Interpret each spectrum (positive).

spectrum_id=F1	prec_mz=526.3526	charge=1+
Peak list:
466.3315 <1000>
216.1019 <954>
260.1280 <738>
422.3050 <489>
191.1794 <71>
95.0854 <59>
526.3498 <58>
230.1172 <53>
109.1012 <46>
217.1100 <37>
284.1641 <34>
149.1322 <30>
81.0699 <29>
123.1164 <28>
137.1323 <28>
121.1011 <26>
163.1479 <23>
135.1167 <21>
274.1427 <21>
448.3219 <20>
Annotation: The ion is C32H48NO5+. (p = 0.97). Eluted at 464 s.
Peak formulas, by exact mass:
  95.0854 C7H11+
  109.1012 C8H13+
  191.1794 C14H23+
  216.1019 C13H14NO2+
  230.1172 C14H16NO2+
  260.1280 C15H18NO3+
  422.3050 C28H40NO2+
  466.3315 C30H44NO3+
  526.3498 precursor

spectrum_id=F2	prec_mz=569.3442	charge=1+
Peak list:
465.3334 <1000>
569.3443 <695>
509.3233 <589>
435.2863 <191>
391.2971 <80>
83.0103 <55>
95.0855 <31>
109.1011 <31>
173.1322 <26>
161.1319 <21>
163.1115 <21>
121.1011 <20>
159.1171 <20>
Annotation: C32H50NaO7+; most likely C32H50O7 as [M+Na]+. No structure assigned. (p = 0.99). Eluted at 464 s.
Peak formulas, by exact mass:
  83.0103 C2H4NaO2+
  391.2971 C26H40NaO+
  435.2863 C27H40NaO3+
  465.3334 C29H46NaO3+
  509.3233 C30H46NaO5+
  569.3443 precursor

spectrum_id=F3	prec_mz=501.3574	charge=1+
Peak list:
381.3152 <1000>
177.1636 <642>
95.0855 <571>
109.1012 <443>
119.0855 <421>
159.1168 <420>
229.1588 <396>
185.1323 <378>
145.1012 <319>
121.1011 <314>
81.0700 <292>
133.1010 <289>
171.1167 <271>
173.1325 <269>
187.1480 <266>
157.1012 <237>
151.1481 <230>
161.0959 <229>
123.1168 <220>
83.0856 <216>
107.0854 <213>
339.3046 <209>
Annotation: The ion is C31H49O5+. (p = 1.00). Eluted at 468 s.
Peak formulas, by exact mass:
  81.0700 C6H9+
  83.0856 C6H11+
  95.0855 C7H11+
  107.0854 C8H11+
  109.1012 C8H13+
  119.0855 C9H11+
  145.1012 C11H13+
  151.1481 C11H19+
  157.1012 C12H13+
  159.1168 C12H15+
  161.0959 C11H13O+
  171.1167 C13H15+
  173.1325 C13H17+
  177.1636 C13H21+
  185.1323 C14H17+
  187.1480 C14H19+
  229.1588 C16H21O+
  339.3046 C25H39+
  381.3152 C27H41O+

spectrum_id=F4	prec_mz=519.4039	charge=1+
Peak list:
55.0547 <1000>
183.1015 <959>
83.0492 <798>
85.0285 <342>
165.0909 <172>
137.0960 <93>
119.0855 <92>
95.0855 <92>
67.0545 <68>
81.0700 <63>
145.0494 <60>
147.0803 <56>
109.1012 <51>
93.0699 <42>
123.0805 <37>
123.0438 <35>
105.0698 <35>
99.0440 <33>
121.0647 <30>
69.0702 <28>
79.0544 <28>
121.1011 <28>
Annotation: The ion is C32H55O5+. (p = 0.93). Eluted at 468 s.
Peak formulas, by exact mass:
  55.0547 C4H7+
  67.0545 C5H7+
  81.0700 C6H9+
  83.0492 C5H7O+
  85.0285 C4H5O2+
  93.0699 C7H9+
  95.0855 C7H11+
  109.1012 C8H13+
  119.0855 C9H11+
  137.0960 C9H13O+
  145.0494 C6H9O4+
  147.0803 C10H11O+
  165.0909 C10H13O2+
  183.1015 C10H15O3+

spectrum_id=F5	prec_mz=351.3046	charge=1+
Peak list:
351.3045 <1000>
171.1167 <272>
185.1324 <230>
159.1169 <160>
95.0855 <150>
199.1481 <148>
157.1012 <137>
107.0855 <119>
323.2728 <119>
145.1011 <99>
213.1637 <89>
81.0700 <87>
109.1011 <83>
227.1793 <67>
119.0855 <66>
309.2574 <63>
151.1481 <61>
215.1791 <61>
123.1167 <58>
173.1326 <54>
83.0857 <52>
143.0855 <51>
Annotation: Ion formula probably C26H39+. (p = 0.83). Eluted at 469 s.
Peak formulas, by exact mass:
  81.0700 C6H9+
  83.0857 C6H11+
  95.0855 C7H11+
  107.0855 C8H11+
  109.1011 C8H13+
  119.0855 C9H11+
  143.0855 C11H11+
  145.1011 C11H13+
  151.1481 C11H19+
  157.1012 C12H13+
  159.1169 C12H15+
  171.1167 C13H15+
  173.1326 C13H17+
  185.1324 C14H17+
  199.1481 C15H19+
  213.1637 C16H21+
  215.1791 C16H23+
  227.1793 C17H23+
  309.2574 C23H33+
  323.2728 C24H35+
  351.3045 precursor

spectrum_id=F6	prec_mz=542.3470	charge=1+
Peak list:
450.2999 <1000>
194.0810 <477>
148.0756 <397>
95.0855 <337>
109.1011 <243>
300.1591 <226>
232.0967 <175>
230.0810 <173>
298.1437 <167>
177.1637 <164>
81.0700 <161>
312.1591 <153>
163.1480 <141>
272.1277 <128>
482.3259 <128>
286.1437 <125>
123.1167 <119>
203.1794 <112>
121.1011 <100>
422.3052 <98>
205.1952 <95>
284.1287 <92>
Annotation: C32H48NO6+; most likely C32H47NO6 as [M+H]+. No structure assigned. (p = 0.94). Eluted at 473 s.
Peak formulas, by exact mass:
  81.0700 C6H9+
  95.0855 C7H11+
  109.1011 C8H13+
  148.0756 C9H10NO+
  163.1480 C12H19+
  177.1637 C13H21+
  194.0810 C10H12NO3+
  203.1794 C15H23+
  205.1952 C15H25+
  230.0810 C13H12NO3+
  232.0967 C13H14NO3+
  272.1277 C16H18NO3+
  284.1287 C17H18NO3+
  286.1437 C17H20NO3+
  298.1437 C18H20NO3+
  300.1591 C18H22NO3+
  312.1591 C19H22NO3+
  422.3052 C28H40NO2+
  450.2999 C29H40NO3+
  482.3259 C30H44NO4+

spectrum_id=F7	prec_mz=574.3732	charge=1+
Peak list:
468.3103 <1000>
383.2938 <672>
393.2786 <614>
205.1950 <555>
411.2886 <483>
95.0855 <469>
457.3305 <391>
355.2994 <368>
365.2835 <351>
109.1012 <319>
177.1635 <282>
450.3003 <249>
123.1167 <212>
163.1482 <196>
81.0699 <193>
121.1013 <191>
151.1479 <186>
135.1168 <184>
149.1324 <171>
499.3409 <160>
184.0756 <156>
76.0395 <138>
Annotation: C33H52NO7+; most likely C33H51NO7 as [M+H]+. No structure assigned. (p = 0.94). Eluted at 473 s.
Peak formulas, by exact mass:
  76.0395 C2H6NO2+
  81.0699 C6H9+
  95.0855 C7H11+
  109.1012 C8H13+
  149.1324 C11H17+
  151.1479 C11H19+
  163.1482 C12H19+
  177.1635 C13H21+
  184.0756 C12H10NO+
  205.1950 C15H25+
  355.2994 C25H39O+
  365.2835 C26H37O+
  383.2938 C26H39O2+
  393.2786 C27H37O2+
  411.2886 C27H39O3+
  457.3305 C29H45O4+
  468.3103 C29H42NO4+
  499.3409 C31H47O5+

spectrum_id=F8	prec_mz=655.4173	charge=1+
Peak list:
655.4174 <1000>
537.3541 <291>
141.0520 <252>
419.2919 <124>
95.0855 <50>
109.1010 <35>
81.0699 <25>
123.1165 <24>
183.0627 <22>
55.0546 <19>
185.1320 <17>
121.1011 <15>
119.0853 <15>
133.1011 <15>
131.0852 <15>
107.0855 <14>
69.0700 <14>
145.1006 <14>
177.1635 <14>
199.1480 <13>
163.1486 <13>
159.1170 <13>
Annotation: C37H60NaO8+; most likely C37H60O8 as [M+Na]+. No structure assigned. (p = 0.95). Eluted at 475 s.
Peak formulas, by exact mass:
  55.0546 C4H7+
  69.0700 C5H9+
  81.0699 C6H9+
  95.0855 C7H11+
  107.0855 C8H11+
  109.1010 C8H13+
  119.0853 C9H11+
  131.0852 C10H11+
  141.0520 C5H10NaO3+
  145.1006 C11H13+
  159.1170 C12H15+
  163.1486 C12H19+
  177.1635 C13H21+
  183.0627 C7H12NaO4+
  185.1320 C14H17+
  199.1480 C15H19+
  419.2919 C27H40NaO2+
  537.3541 C32H50NaO5+
  655.4174 precursor

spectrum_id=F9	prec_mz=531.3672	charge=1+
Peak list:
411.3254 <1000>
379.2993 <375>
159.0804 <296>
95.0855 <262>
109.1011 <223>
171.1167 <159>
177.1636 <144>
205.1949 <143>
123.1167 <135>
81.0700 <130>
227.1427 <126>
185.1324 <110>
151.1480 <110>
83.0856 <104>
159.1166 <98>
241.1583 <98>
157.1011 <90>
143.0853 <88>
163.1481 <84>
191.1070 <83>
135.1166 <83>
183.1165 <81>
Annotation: The ion is C32H51O6+. (p = 0.99). Eluted at 475 s.
Peak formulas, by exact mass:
  81.0700 C6H9+
  83.0856 C6H11+
  95.0855 C7H11+
  109.1011 C8H13+
  143.0853 C11H11+
  151.1480 C11H19+
  157.1011 C12H13+
  159.0804 C11H11O+
  159.1166 C12H15+
  163.1481 C12H19+
  171.1167 C13H15+
  177.1636 C13H21+
  183.1165 C14H15+
  185.1324 C14H17+
  191.1070 C12H15O2+
  205.1949 C15H25+
  227.1427 C16H19O+
  241.1583 C17H21O+
  379.2993 C27H39O+
  411.3254 C28H43O2+

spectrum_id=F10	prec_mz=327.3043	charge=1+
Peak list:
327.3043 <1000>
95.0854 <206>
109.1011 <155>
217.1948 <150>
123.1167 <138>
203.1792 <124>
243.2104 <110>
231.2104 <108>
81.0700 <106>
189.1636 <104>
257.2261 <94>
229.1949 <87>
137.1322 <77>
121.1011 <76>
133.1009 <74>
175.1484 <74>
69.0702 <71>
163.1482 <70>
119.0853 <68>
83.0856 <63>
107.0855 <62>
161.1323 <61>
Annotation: The ion is C24H39+. (p = 0.92). Eluted at 481 s.
Peak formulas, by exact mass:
  69.0702 C5H9+
  81.0700 C6H9+
  83.0856 C6H11+
  95.0854 C7H11+
  107.0855 C8H11+
  109.1011 C8H13+
  119.0853 C9H11+
  137.1322 C10H17+
  161.1323 C12H17+
  163.1482 C12H19+
  175.1484 C13H19+
  189.1636 C14H21+
  203.1792 C15H23+
  217.1948 C16H25+
  229.1949 C17H25+
  231.2104 C17H27+
  243.2104 C18H27+
  257.2261 C19H29+
  327.3043 precursor

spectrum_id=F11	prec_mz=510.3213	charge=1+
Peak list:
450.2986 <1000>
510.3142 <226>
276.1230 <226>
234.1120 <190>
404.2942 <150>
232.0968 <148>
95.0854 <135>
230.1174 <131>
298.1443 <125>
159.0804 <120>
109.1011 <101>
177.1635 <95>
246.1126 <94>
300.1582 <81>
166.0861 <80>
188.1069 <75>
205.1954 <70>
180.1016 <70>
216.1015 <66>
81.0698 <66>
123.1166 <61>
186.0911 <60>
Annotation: The ion is C31H44NO5+. (p = 0.99). Eluted at 485 s.
Peak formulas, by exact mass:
  81.0698 C6H9+
  95.0854 C7H11+
  109.1011 C8H13+
  159.0804 C11H11O+
  166.0861 C9H12NO2+
  177.1635 C13H21+
  180.1016 C10H14NO2+
  186.0911 C12H12NO+
  188.1069 C12H14NO+
  205.1954 C15H25+
  216.1015 C13H14NO2+
  230.1174 C14H16NO2+
  232.0968 C13H14NO3+
  234.1120 C13H16NO3+
  246.1126 C14H16NO3+
  276.1230 C15H18NO4+
  298.1443 C18H20NO3+
  300.1582 C18H22NO3+
  404.2942 C28H38NO+
  450.2986 C29H40NO3+

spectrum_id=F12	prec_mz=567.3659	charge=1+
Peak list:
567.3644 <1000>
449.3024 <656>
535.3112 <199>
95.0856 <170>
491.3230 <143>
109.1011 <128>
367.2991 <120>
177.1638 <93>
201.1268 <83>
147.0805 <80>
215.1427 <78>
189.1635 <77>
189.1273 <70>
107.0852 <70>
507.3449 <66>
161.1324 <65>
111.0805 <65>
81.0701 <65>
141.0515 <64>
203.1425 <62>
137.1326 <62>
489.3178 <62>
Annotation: C33H52NaO6+; most likely C33H52O6 as [M+Na]+. No structure assigned. (p = 0.97). Eluted at 486 s.
Peak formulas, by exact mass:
  81.0701 C6H9+
  95.0856 C7H11+
  107.0852 C8H11+
  109.1011 C8H13+
  111.0805 C7H11O+
  137.1326 C10H17+
  141.0515 C5H10NaO3+
  147.0805 C10H11O+
  161.1324 C12H17+
  177.1638 C13H21+
  189.1273 C13H17O+
  189.1635 C14H21+
  201.1268 C14H17O+
  203.1425 C14H19O+
  215.1427 C15H19O+
  367.2991 C26H39O+
  449.3024 C28H42NaO3+
  489.3178 C27H46NaO6+
  507.3449 C31H48NaO4+
  567.3644 precursor

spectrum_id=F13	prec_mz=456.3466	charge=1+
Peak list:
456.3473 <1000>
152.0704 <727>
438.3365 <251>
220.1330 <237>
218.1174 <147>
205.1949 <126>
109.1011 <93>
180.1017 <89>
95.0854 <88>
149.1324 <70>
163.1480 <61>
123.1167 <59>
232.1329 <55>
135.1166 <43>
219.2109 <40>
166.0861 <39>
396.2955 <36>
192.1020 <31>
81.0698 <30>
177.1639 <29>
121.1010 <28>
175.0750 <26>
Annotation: The ion is C29H46NO3+. (p = 0.99). Eluted at 487 s.
Peak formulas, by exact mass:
  81.0698 C6H9+
  95.0854 C7H11+
  109.1011 C8H13+
  149.1324 C11H17+
  152.0704 C8H10NO2+
  163.1480 C12H19+
  166.0861 C9H12NO2+
  177.1639 C13H21+
  180.1017 C10H14NO2+
  192.1020 C11H14NO2+
  205.1949 C15H25+
  218.1174 C13H16NO2+
  219.2109 C16H27+
  220.1330 C13H18NO2+
  232.1329 C14H18NO2+
  438.3365 C29H44NO2+
  456.3473 precursor

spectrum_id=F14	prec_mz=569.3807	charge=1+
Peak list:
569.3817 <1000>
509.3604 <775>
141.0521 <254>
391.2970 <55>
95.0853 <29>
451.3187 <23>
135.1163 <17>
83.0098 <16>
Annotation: C33H54NaO6+; most likely C33H54O6 as [M+Na]+. No structure assigned. (p = 1.00). Eluted at 488 s.
Peak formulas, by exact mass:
  141.0521 C5H10NaO3+
  391.2970 C26H40NaO+
  509.3604 C31H50NaO4+
  569.3817 precursor

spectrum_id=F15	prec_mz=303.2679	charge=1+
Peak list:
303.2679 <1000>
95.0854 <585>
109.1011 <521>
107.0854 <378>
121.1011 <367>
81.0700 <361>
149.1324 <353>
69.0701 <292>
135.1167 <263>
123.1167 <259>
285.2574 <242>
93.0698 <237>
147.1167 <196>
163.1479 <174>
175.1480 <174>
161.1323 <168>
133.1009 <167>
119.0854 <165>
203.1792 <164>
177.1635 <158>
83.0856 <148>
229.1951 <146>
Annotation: Level 3: related to the [M+H-H2O]+ ion of Lithocholic acid, CC(CCC(=O)O)C1CCC2C3CCC4CC(O)CCC4(C)C3CCC12C, with -C3H4O (-56.0262 Da). Ion formula C21H35O+. The scaffold is a hypothesis. Eluted at 488 s.
Peak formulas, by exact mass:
  69.0701 C5H9+
  81.0700 C6H9+
  83.0856 C6H11+
  93.0698 C7H9+
  95.0854 C7H11+
  107.0854 C8H11+
  109.1011 C8H13+
  119.0854 C9H11+
  147.1167 C11H15+
  149.1324 C11H17+
  161.1323 C12H17+
  163.1479 C12H19+
  175.1480 C13H19+
  177.1635 C13H21+
  203.1792 C15H23+
  303.2679 precursor

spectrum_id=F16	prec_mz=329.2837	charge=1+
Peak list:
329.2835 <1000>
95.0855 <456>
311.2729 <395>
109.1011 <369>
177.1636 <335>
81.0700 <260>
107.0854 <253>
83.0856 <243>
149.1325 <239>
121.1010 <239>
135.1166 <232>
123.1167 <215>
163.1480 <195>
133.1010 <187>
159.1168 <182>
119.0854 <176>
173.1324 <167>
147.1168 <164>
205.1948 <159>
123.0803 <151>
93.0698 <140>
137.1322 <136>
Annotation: The ion is C23H37O+. (p = 0.98). Eluted at 490 s.
Peak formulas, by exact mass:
  81.0700 C6H9+
  83.0856 C6H11+
  93.0698 C7H9+
  95.0855 C7H11+
  107.0854 C8H11+
  109.1011 C8H13+
  119.0854 C9H11+
  123.0803 C8H11O+
  137.1322 C10H17+
  147.1168 C11H15+
  149.1325 C11H17+
  159.1168 C12H15+
  163.1480 C12H19+
  173.1324 C13H17+
  177.1636 C13H21+
  205.1948 C15H25+
  311.2729 C23H35+
  329.2835 precursor

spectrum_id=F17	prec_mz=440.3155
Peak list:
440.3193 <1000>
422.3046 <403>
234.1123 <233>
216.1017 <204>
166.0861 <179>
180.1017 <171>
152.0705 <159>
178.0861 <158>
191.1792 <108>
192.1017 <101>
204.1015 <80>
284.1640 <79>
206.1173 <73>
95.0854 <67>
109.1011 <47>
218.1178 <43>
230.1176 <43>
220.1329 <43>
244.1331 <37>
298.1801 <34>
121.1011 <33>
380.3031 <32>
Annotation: Not annotated. Eluted at 494 s.

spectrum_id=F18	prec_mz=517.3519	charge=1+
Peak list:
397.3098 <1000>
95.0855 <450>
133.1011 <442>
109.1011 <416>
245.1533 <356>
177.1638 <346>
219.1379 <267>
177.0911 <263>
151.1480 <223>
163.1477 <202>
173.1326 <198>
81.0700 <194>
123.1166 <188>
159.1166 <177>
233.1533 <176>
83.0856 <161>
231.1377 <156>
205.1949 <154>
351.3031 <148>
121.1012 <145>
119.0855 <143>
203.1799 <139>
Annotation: The ion is C31H49O6+. (p = 1.00). Eluted at 499 s.
Peak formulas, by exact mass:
  81.0700 C6H9+
  83.0856 C6H11+
  95.0855 C7H11+
  109.1011 C8H13+
  119.0855 C9H11+
  151.1480 C11H19+
  159.1166 C12H15+
  163.1477 C12H19+
  173.1326 C13H17+
  177.0911 C11H13O2+
  177.1638 C13H21+
  203.1799 C15H23+
  205.1949 C15H25+
  219.1379 C14H19O2+
  231.1377 C15H19O2+
  233.1533 C15H21O2+
  245.1533 C16H21O2+
  351.3031 C26H39+
  397.3098 C27H41O2+

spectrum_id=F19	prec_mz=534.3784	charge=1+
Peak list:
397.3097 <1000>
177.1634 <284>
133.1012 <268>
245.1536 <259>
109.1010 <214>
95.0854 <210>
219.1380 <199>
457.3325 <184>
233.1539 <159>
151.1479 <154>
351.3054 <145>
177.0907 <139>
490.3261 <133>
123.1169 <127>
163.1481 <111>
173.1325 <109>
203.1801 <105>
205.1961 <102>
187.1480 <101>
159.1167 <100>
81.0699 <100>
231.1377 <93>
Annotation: The ion is C31H52NO6+. (p = 1.00). Eluted at 500 s.
Peak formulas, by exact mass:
  81.0699 C6H9+
  95.0854 C7H11+
  109.1010 C8H13+
  151.1479 C11H19+
  159.1167 C12H15+
  163.1481 C12H19+
  173.1325 C13H17+
  177.0907 C11H13O2+
  177.1634 C13H21+
  187.1480 C14H19+
  203.1801 C15H23+
  219.1380 C14H19O2+
  231.1377 C15H19O2+
  233.1539 C15H21O2+
  245.1536 C16H21O2+
  351.3054 C26H39+
  397.3097 C27H41O2+
  457.3325 C29H45O4+

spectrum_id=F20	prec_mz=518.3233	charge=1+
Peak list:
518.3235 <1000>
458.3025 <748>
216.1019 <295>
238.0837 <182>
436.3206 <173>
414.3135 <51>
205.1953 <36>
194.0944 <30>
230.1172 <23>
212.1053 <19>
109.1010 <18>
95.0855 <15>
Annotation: C31H45NNaO4+; most likely C31H45NO4 as [M+Na]+. No structure assigned. (p = 0.96). Eluted at 511 s.
Peak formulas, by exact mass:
  194.0944 C12H13NNa+
  205.1953 C15H25+
  216.1019 C13H14NO2+
  238.0837 C13H13NNaO2+
  414.3135 C28H41NNa+
  436.3206 C29H42NO2+
  458.3025 C29H41NNaO2+
  518.3235 precursor

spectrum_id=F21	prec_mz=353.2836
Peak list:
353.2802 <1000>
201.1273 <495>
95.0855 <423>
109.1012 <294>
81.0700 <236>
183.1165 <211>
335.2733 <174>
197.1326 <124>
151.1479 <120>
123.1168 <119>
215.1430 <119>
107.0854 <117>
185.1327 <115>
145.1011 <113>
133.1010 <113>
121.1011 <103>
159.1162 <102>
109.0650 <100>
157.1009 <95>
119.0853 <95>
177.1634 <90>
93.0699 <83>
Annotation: No annotation. Eluted at 513 s.

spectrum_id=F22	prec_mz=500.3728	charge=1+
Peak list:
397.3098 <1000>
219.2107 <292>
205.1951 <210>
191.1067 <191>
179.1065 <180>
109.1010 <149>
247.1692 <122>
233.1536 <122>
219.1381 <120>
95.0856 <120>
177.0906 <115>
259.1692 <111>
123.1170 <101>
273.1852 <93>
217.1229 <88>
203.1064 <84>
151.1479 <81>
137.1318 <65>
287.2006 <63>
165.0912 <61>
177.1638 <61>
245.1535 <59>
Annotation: The ion is C31H50NO4+. (p = 0.98). Eluted at 516 s.
Peak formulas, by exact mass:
  95.0856 C7H11+
  109.1010 C8H13+
  137.1318 C10H17+
  151.1479 C11H19+
  165.0912 C10H13O2+
  177.0906 C11H13O2+
  177.1638 C13H21+
  179.1065 C11H15O2+
  191.1067 C12H15O2+
  203.1064 C13H15O2+
  205.1951 C15H25+
  217.1229 C14H17O2+
  219.1381 C14H19O2+
  219.2107 C16H27+
  233.1536 C15H21O2+
  245.1535 C16H21O2+
  247.1692 C16H23O2+
  259.1692 C17H23O2+
  273.1852 C18H25O2+
  287.2006 C19H27O2+
  397.3098 C27H41O2+

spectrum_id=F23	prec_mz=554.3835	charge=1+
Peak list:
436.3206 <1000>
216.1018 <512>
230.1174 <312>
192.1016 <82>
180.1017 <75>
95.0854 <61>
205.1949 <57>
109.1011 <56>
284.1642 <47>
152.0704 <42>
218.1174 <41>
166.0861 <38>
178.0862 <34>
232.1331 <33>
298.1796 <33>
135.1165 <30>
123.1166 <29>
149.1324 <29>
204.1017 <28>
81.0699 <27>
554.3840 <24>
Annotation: The ion is C34H52NO5+. (p = 0.99). Eluted at 517 s.
Peak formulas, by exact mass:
  95.0854 C7H11+
  109.1011 C8H13+
  152.0704 C8H10NO2+
  180.1017 C10H14NO2+
  192.1016 C11H14NO2+
  205.1949 C15H25+
  216.1018 C13H14NO2+
  218.1174 C13H16NO2+
  230.1174 C14H16NO2+
  284.1642 C18H22NO2+
  436.3206 C29H42NO2+
  554.3840 precursor

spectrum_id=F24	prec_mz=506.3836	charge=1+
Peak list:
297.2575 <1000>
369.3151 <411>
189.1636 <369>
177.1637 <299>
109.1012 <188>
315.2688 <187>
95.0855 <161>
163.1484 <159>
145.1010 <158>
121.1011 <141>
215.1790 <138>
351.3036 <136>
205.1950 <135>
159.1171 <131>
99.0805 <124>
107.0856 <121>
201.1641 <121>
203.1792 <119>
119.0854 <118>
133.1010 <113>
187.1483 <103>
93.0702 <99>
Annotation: The ion is C30H52NO5+. (p = 0.99). Eluted at 528 s.
Peak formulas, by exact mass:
  93.0702 C7H9+
  95.0855 C7H11+
  99.0805 C6H11O+
  107.0856 C8H11+
  109.1012 C8H13+
  119.0854 C9H11+
  145.1010 C11H13+
  159.1171 C12H15+
  163.1484 C12H19+
  177.1637 C13H21+
  187.1483 C14H19+
  189.1636 C14H21+
  201.1641 C15H21+
  203.1792 C15H23+
  205.1950 C15H25+
  215.1790 C16H23+
  297.2575 C22H33+
  315.2688 C22H35O+
  369.3151 C26H41O+

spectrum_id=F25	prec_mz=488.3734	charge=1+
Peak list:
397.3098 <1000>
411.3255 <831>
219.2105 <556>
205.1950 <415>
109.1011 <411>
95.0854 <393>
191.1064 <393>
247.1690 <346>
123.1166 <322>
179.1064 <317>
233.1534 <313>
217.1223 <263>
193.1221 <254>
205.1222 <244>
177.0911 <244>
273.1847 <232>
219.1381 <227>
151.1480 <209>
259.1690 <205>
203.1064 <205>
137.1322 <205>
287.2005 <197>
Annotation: The ion is C30H50NO4+. (p = 1.00). Eluted at 529 s.
Peak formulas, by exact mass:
  95.0854 C7H11+
  109.1011 C8H13+
  137.1322 C10H17+
  151.1480 C11H19+
  177.0911 C11H13O2+
  179.1064 C11H15O2+
  191.1064 C12H15O2+
  193.1221 C12H17O2+
  203.1064 C13H15O2+
  205.1222 C13H17O2+
  205.1950 C15H25+
  217.1223 C14H17O2+
  219.1381 C14H19O2+
  219.2105 C16H27+
  233.1534 C15H21O2+
  247.1690 C16H23O2+
  259.1690 C17H23O2+
  273.1847 C18H25O2+
  287.2005 C19H27O2+
  397.3098 C27H41O2+
  411.3255 C28H43O2+

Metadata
Source given for the study: environmental samples
MS platform: Q Exactive
Method: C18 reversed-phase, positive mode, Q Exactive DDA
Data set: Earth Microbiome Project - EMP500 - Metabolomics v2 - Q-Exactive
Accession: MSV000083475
